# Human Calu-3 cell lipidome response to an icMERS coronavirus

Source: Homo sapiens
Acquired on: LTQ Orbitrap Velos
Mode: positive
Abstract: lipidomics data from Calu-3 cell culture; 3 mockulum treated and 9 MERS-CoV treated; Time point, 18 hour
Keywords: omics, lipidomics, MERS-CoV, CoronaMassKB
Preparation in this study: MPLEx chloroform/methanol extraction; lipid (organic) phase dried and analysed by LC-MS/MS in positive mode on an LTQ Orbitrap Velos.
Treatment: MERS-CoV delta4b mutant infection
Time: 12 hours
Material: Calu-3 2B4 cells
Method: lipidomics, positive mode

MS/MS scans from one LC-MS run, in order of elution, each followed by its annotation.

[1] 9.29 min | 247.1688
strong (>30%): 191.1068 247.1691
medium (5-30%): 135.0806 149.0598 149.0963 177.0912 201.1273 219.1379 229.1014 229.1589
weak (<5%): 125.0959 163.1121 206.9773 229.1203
Composition C16H23O2+; not identified further.
Peak assignments: 125.0959: C8H13O+ (C8H10O lost); 135.0806: C9H11O+ (C7H12O lost); 149.0598: C9H9O2+ (C7H14 lost); 149.0963: C10H13O+ (C6H10O lost); 163.1121: C11H15O+ (C5H8O lost); 177.0912: C11H13O2+ (C5H10 lost); 191.1068: C12H15O2+ (C4H8 lost); 201.1273: C14H17O+ (C2H6O lost); 219.1379: C14H19O2+ (C2H4 lost); 229.1589: C16H21O+ (H2O lost); 247.1691: precursor

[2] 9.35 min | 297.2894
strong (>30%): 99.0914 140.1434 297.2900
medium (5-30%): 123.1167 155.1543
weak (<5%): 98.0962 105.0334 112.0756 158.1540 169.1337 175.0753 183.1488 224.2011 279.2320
C18H37N2O+; most likely C18H36N2O as [M+H]+. No structure assigned.
Peak assignments: 98.0962: C6H12N+ (C12H25NO lost); 99.0914: C5H11N2+ (C13H26O lost); 112.0756: C6H10NO+ (C12H27N lost); 123.1167: C9H15+ (C9H22N2O lost); 140.1434: C9H18N+ (C9H19NO lost); 155.1543: C9H19N2+ (C9H18O lost); 158.1540: C9H20NO+ (C9H17N lost); 169.1337: C9H17N2O+ (C9H20 lost); 183.1488: C10H19N2O+ (C8H18 lost); 224.2011: C14H26NO+ (C4H11N lost); 297.2900: precursor
Candidates for C18H36N2O [M+H]+, with the chance of each: 16% N-(2,2,6,6-tetramethylpiperidin-4-yl)nonanamide, CCCCCCCCC(=O)NC1CC(C)(C)NC(C)(C)C1; 14% CC1(C)CC(OC2CC(C)(C)NC(C)(C)C2)CC(C)(C)N1; 10% CC1(C)CCCC(C)(C)N1N1C(C)(C)CC(O)CC1(C)C; 60% none of these

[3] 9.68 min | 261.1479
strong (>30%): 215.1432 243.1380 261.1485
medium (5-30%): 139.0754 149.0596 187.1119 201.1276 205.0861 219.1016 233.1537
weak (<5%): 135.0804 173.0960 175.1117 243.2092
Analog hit: parthenolide | C=C1C(=O)OC2C1CCC(C)=CCCC1(C)OC21 | [M+H-H2O]+ | delta +30.0106 | +CH2O. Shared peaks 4, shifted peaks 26. Ion formula C16H21O3+. The formula is firmer than the structure.
Peak assignments: 135.0804: C9H11O+ (C7H10O2 lost); 149.0596: C9H9O2+ (C7H12O lost); 173.0960: C12H13O+ (C4H8O2 lost); 175.1117: C12H15O+ (C4H6O2 lost); 187.1119: C13H15O+ (C3H6O2 lost); 201.1276: C14H17O+ (C2H4O2 lost); 205.0861: C12H13O3+ (C4H8 lost); 215.1432: C15H19O+ (CH2O2 lost); 219.1016: C13H15O3+ (C3H6 lost); 233.1537: C15H21O2+ (CO lost); 243.1380: C16H19O2+ (H2O lost); 261.1485: precursor

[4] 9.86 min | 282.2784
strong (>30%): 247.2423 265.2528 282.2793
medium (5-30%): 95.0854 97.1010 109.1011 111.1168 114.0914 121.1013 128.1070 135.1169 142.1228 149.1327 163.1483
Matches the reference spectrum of FA 18:1 amide: C18H35NO, ion [M+H]+. (fatty acid amide).
Peak assignments: 95.0854: C7H11+ (C11H25NO lost); 97.1010: C7H13+ (C11H23NO lost); 109.1011: C8H13+ (C10H23NO lost); 111.1168: C8H15+ (C10H21NO lost); 114.0914: C6H12NO+ (C12H24 lost); 121.1013: C9H13+ (C9H23NO lost); 128.1070: C7H14NO+ (C11H22 lost); 135.1169: C10H15+ (C8H21NO lost); 142.1228: C8H16NO+ (C10H20 lost); 149.1327: C11H17+ (C7H19NO lost); 247.2423: C18H31+ (H2O + NH3 lost); 265.2528: C18H33O+ (NH3 lost); 282.2793: precursor

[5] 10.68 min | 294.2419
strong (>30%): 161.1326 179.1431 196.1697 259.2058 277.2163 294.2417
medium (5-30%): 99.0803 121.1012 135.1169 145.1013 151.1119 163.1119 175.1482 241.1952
Composition C18H32NO2+; not identified further.
Peak assignments: 99.0803: C6H11O+ (C12H21NO lost); 121.1012: C9H13+ (C9H19NO2 lost); 135.1169: C10H15+ (C8H17NO2 lost); 145.1013: C11H13+ (C7H19NO2 lost); 151.1119: C10H15O+ (C8H17NO lost); 161.1326: C12H17+ (C6H15NO2 lost); 163.1119: C11H15O+ (C7H17NO lost); 175.1482: C13H19+ (C5H13NO2 lost); 179.1431: C12H19O+ (C6H13NO lost); 196.1697: C12H22NO+ (C6H10O lost); 241.1952: C18H25+ (2 H2O + NH3 lost); 259.2058: C18H27O+ (H2O + NH3 lost); 277.2163: C18H29O2+ (NH3 lost); 294.2417: precursor

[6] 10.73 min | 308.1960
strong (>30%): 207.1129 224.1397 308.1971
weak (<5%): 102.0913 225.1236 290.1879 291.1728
C16H26N3O3+; most likely C16H25N3O3 as [M+H]+. No structure assigned.
Peak assignments: 102.0913: C5H12NO+; 207.1129: C11H15N2O2+ (C5H11NO lost); 224.1397: C11H18N3O2+ (C5H8O lost); 290.1879: C16H24N3O2+ (H2O lost); 308.1971: precursor

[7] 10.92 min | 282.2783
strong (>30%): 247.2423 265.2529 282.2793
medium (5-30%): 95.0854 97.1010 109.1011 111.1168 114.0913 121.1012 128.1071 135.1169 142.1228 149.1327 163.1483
[M+H]+ of FA 18:1 amide, C18H35NO; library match, given at the level the spectrum supports. The chain is known only by its carbons and double bonds.
Peak assignments: 95.0854: C7H11+ (C11H25NO lost); 97.1010: C7H13+ (C11H23NO lost); 109.1011: C8H13+ (C10H23NO lost); 111.1168: C8H15+ (C10H21NO lost); 114.0913: C6H12NO+ (C12H24 lost); 121.1012: C9H13+ (C9H23NO lost); 128.1071: C7H14NO+ (C11H22 lost); 135.1169: C10H15+ (C8H21NO lost); 142.1228: C8H16NO+ (C10H20 lost); 149.1327: C11H17+ (C7H19NO lost); 247.2423: C18H31+ (H2O + NH3 lost); 265.2529: C18H33O+ (NH3 lost); 282.2793: precursor

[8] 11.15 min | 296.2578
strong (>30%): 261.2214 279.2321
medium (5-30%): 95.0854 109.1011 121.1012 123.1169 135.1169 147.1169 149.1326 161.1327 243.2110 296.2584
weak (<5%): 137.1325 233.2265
Composition C18H34NO2+; not identified further.
Peak assignments: 95.0854: C7H11+; 109.1011: C8H13+ (C10H21NO2 lost); 121.1012: C9H13+ (C9H21NO2 lost); 123.1169: C9H15+ (C9H19NO2 lost); 135.1169: C10H15+ (C8H19NO2 lost); 147.1169: C11H15+ (C7H19NO2 lost); 149.1326: C11H17+ (C7H17NO2 lost); 161.1327: C12H17+ (C6H17NO2 lost); 233.2265: C17H29+ (CH5NO2 lost); 243.2110: C18H27+ (2 H2O + NH3 lost); 261.2214: C18H29O+ (H2O + NH3 lost); 279.2321: C18H31O2+ (NH3 lost); 296.2584: precursor

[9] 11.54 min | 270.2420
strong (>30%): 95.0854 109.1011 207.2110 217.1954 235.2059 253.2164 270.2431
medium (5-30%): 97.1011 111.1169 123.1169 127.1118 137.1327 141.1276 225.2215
Composition C16H32NO2+; not identified further.
Peak assignments: 95.0854: C7H11+ (C9H21NO2 lost); 97.1011: C7H13+ (C9H19NO2 lost); 109.1011: C8H13+ (C8H19NO2 lost); 111.1169: C8H15+ (C8H17NO2 lost); 123.1169: C9H15+ (C7H17NO2 lost); 127.1118: C8H15O+ (C8H17NO lost); 137.1327: C10H17+ (C6H15NO2 lost); 141.1276: C9H17O+ (C7H15NO lost); 207.2110: C15H27+ (CH5NO2 lost); 217.1954: C16H25+ (2 H2O + NH3 lost); 225.2215: C15H29O+ (CH3NO lost); 235.2059: C16H27O+ (H2O + NH3 lost); 253.2164: C16H29O2+ (NH3 lost); 270.2431: precursor

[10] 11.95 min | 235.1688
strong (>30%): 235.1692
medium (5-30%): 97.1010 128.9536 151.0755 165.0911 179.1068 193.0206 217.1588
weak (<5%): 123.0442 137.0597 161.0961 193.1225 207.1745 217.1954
C15H23O2+; most likely C15H22O2 as [M+H]+. No structure assigned.
Peak assignments: 97.1010: C7H13+ (C8H10O2 lost); 123.0442: C7H7O2+ (C8H16 lost); 137.0597: C8H9O2+ (C7H14 lost); 151.0755: C9H11O2+ (C6H12 lost); 161.0961: C11H13O+ (C4H10O lost); 165.0911: C10H13O2+ (C5H10 lost); 179.1068: C11H15O2+ (C4H8 lost); 193.1225: C12H17O2+ (C3H6 lost); 207.1745: C14H23O+ (CO lost); 217.1588: C15H21O+ (H2O lost); 235.1692: precursor

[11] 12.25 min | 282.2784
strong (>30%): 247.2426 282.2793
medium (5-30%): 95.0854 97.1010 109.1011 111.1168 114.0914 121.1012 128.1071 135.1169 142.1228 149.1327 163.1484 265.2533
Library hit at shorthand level: FA 18:1 amide | C18H35NO | [M+H]+. Double-bond position and branching are not determined.
Peak assignments: 95.0854: C7H11+ (C11H25NO lost); 97.1010: C7H13+ (C11H23NO lost); 109.1011: C8H13+ (C10H23NO lost); 111.1168: C8H15+ (C10H21NO lost); 114.0914: C6H12NO+ (C12H24 lost); 121.1012: C9H13+ (C9H23NO lost); 128.1071: C7H14NO+ (C11H22 lost); 135.1169: C10H15+ (C8H21NO lost); 142.1228: C8H16NO+ (C10H20 lost); 149.1327: C11H17+ (C7H19NO lost); 247.2426: C18H31+ (H2O + NH3 lost); 265.2533: C18H33O+ (NH3 lost); 282.2793: precursor

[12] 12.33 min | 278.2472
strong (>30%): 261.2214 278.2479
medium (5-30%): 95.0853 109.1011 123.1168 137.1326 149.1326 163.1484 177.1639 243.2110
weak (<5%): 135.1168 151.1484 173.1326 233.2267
Composition C18H32NO+; not identified further.
Peak assignments: 95.0853: C7H11+ (C11H21NO lost); 109.1011: C8H13+ (C10H19NO lost); 123.1168: C9H15+ (C9H17NO lost); 135.1168: C10H15+ (C8H17NO lost); 137.1326: C10H17+ (C8H15NO lost); 149.1326: C11H17+ (C7H15NO lost); 151.1484: C11H19+ (C7H13NO lost); 163.1484: C12H19+ (C6H13NO lost); 177.1639: C13H21+ (C5H11NO lost); 233.2267: C17H29+ (CH3NO lost); 243.2110: C18H27+ (H2O + NH3 lost); 261.2214: C18H29O+ (NH3 lost); 278.2479: precursor

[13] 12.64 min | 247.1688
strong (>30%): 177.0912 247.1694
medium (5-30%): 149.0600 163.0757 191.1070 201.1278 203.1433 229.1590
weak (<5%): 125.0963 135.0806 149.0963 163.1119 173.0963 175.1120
Composition C16H23O2+; not identified further.
Peak assignments: 125.0963: C8H13O+ (C8H10O lost); 135.0806: C9H11O+ (C7H12O lost); 149.0600: C9H9O2+ (C7H14 lost); 149.0963: C10H13O+ (C6H10O lost); 163.0757: C10H11O2+ (C6H12 lost); 163.1119: C11H15O+ (C5H8O lost); 173.0963: C12H13O+ (C4H10O lost); 175.1120: C12H15O+ (C4H8O lost); 177.0912: C11H13O2+ (C5H10 lost); 191.1070: C12H15O2+ (C4H8 lost); 201.1278: C14H17O+ (C2H6O lost); 203.1433: C14H19O+ (C2H4O lost); 229.1590: C16H21O+ (H2O lost); 247.1694: precursor
Candidates for C16H22O2 [M+H]+, with the chance of each: 10% 3-(4-ethoxyphenyl)-2,2-diethylcyclobutan-1-one, CCOc1ccc(C2CC(=O)C2(CC)CC)cc1; 90% none of these

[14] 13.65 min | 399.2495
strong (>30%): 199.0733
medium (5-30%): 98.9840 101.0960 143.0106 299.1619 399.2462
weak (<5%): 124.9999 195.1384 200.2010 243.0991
[M+H]+, C18H39O7P, O=P(OCCOCCCC)(OCCOCCCC)OCCOCCCC, Tri(butoxyethyl)phosphate [level 2].
Peak assignments: 98.9840: H4O4P+; 101.0960: C6H13O+ (*CCOCCCC); 124.9999: C2H6O4P+; 143.0106: C2H8O5P+; 199.0733: C6H16O5P+; 243.0991: C8H20O6P+ (C10H20O lost); 299.1619: C12H28O6P+ (*OP(=O)(OCCOCCCC)OCCOCCCC); 399.2462: precursor

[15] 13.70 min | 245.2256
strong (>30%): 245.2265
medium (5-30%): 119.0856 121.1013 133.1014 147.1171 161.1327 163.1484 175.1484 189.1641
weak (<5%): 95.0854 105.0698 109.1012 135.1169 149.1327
Composition C18H29+; not identified further.
Peak assignments: 95.0854: C7H11+ (C11H18 lost); 105.0698: C8H9+ (C10H20 lost); 109.1012: C8H13+ (C10H16 lost); 119.0856: C9H11+ (C9H18 lost); 121.1013: C9H13+ (C9H16 lost); 133.1014: C10H13+ (C8H16 lost); 135.1169: C10H15+ (C8H14 lost); 147.1171: C11H15+ (C7H14 lost); 149.1327: C11H17+ (C7H12 lost); 161.1327: C12H17+ (C6H12 lost); 163.1484: C12H19+ (C6H10 lost); 175.1484: C13H19+ (C5H10 lost); 189.1641: C14H21+ (C4H8 lost); 245.2265: precursor

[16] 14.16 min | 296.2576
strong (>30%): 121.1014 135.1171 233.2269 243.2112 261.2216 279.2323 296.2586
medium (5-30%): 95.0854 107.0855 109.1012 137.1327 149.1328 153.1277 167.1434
Composition C18H34NO2+; not identified further.
Peak assignments: 95.0854: C7H11+; 107.0855: C8H11+ (C10H23NO2 lost); 109.1012: C8H13+ (C10H21NO2 lost); 121.1014: C9H13+ (C9H21NO2 lost); 135.1171: C10H15+ (C8H19NO2 lost); 137.1327: C10H17+ (C8H17NO2 lost); 149.1328: C11H17+ (C7H17NO2 lost); 153.1277: C10H17O+ (C8H17NO lost); 167.1434: C11H19O+ (C7H15NO lost); 233.2269: C17H29+ (CH5NO2 lost); 243.2112: C18H27+ (2 H2O + NH3 lost); 261.2216: C18H29O+ (H2O + NH3 lost); 279.2323: C18H31O2+ (NH3 lost); 296.2586: precursor

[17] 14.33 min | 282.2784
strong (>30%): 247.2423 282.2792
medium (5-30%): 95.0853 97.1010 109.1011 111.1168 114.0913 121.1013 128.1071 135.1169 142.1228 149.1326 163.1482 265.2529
FA 18:1 amide, C18H35NO, [M+H]+ (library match).
Peak assignments: 95.0853: C7H11+ (C11H25NO lost); 97.1010: C7H13+ (C11H23NO lost); 109.1011: C8H13+ (C10H23NO lost); 111.1168: C8H15+ (C10H21NO lost); 114.0913: C6H12NO+ (C12H24 lost); 121.1013: C9H13+ (C9H23NO lost); 128.1071: C7H14NO+ (C11H22 lost); 135.1169: C10H15+ (C8H21NO lost); 142.1228: C8H16NO+ (C10H20 lost); 149.1326: C11H17+ (C7H19NO lost); 247.2423: C18H31+ (H2O + NH3 lost); 265.2529: C18H33O+ (NH3 lost); 282.2792: precursor

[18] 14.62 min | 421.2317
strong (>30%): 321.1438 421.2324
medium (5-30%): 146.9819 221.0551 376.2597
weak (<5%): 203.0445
C18H39NaO7P+; most likely C18H39O7P as [M+Na]+. No structure assigned. Likely class: Organic phosphoric acids and derivatives.
Peak assignments: 146.9819: C2H5NaO4P+; 203.0445: C6H13NaO4P+; 221.0551: C6H15NaO5P+; 321.1438: C12H27NaO6P+ (C6H12O lost); 421.2324: precursor
Candidates for C18H39O7P [M+Na]+, with the chance of each: 17% Tri(butoxyethyl)phosphate, CCCCOCCOP(=O)(OCCOCCCC)OCCOCCCC; 83% none of these

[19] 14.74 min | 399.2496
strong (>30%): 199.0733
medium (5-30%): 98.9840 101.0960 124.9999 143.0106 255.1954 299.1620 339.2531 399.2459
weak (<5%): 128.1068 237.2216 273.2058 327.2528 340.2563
[M+H]+ of C18H39O7P. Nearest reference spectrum Tri(butoxyethyl)phosphate, C(C)CCOCCOP(=O)(OCCOCCCC)OCCOCCCC; the fit is partial, so an isomer is as likely.
Peak assignments: 124.9999: C2H6O4P+; 143.0106: C2H8O5P+; 199.0733: C6H16O5P+; 299.1620: C12H28O6P+ (C6H12O lost)

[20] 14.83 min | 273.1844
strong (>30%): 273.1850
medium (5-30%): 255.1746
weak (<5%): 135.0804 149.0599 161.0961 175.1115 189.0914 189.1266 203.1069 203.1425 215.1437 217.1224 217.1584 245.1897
Composition C18H25O2+; not identified further. Likely class: Prenol lipids.
Peak assignments: 135.0804: C9H11O+ (C9H14O lost); 149.0599: C9H9O2+ (C9H16 lost); 161.0961: C11H13O+ (C7H12O lost); 175.1115: C12H15O+ (C6H10O lost); 189.0914: C12H13O2+ (C6H12 lost); 189.1266: C13H17O+ (C5H8O lost); 203.1069: C13H15O2+ (C5H10 lost); 203.1425: C14H19O+ (C4H6O lost); 215.1437: C15H19O+ (C3H6O lost); 217.1224: C14H17O2+ (C4H8 lost); 217.1584: C15H21O+ (C3H4O lost); 245.1897: C17H25O+ (CO lost); 255.1746: C18H23O+ (H2O lost); 273.1850: precursor
